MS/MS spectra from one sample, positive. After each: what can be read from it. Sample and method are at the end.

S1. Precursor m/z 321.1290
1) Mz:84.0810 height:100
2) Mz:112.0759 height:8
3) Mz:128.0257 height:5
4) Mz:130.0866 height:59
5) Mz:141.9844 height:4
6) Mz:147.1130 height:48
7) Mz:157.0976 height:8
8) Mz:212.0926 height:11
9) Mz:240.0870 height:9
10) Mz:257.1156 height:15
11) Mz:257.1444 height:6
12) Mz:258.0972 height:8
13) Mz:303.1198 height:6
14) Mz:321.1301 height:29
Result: Ion C12H21N2O8+, likely [M+H]+ of C12H20N2O8; structure open. Retention time: 22 s.
Candidates for C12H20N2O8 [M+H]+, with the chance of each: 0.16 NC(CCCCNC(=O)C(O)(CC(=O)O)CC(=O)O)C(=O)O; 0.03 NCCCCC(NC(=O)C(O)(CC(=O)O)CC(=O)O)C(=O)O (in silico); 0.03 NCCCCC(N)C(=O)OC(=O)CC(O)(CC(=O)O)C(=O)O; 0.03 NC(CCCCNC(=O)CC(O)(CC(=O)O)C(=O)O)C(=O)O (in silico); 0.75 none of these

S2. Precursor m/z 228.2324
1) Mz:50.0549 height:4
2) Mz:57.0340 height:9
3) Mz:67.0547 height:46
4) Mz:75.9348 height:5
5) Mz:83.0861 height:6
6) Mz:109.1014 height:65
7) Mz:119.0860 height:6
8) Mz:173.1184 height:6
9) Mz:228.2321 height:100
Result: Ion formula C14H30NO+; adduct and structure open. Retention time: 250 s.

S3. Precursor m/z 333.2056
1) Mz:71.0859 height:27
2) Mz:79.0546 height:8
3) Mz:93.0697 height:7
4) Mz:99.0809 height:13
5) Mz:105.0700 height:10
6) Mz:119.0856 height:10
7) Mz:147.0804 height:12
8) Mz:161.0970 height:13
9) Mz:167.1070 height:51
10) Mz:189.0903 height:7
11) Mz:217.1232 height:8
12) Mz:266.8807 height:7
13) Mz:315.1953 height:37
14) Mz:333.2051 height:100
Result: Ion formula C20H29O4+; adduct and structure open. Retention time: 321 s.

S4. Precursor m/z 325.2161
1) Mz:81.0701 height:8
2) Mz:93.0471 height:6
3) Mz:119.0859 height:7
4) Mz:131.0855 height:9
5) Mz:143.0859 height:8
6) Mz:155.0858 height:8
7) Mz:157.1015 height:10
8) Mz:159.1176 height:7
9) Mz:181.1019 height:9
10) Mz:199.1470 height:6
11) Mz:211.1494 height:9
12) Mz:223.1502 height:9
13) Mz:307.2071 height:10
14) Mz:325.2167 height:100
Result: Ion formula C22H29O2+; adduct and structure open. Retention time: 368 s.
Candidates for C22H32O4 [M+H-2H2O]+, with the chance of each: 0.30 Iloprost, CC#CCC(C)C(O)C=CC1C(O)CC2CC(=CCCCC(=O)O)CC21; 0.70 none of these

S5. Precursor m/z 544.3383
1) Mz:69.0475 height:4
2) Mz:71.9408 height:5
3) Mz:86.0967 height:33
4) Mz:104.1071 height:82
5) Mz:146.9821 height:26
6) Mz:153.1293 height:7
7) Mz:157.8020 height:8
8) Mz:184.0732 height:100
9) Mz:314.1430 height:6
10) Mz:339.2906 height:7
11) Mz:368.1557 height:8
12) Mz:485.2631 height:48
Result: Ion formula C26H52NNaO7P+; adduct and structure open. Retention time: 398 s.

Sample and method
Species: Mus musculus
Mass spectrometer: Q Exactive
Method: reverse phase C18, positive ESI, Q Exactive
Extract: methanol-water (1:1)
Material: esophagus
Study: ABX 3D Mouse Plates 1-16
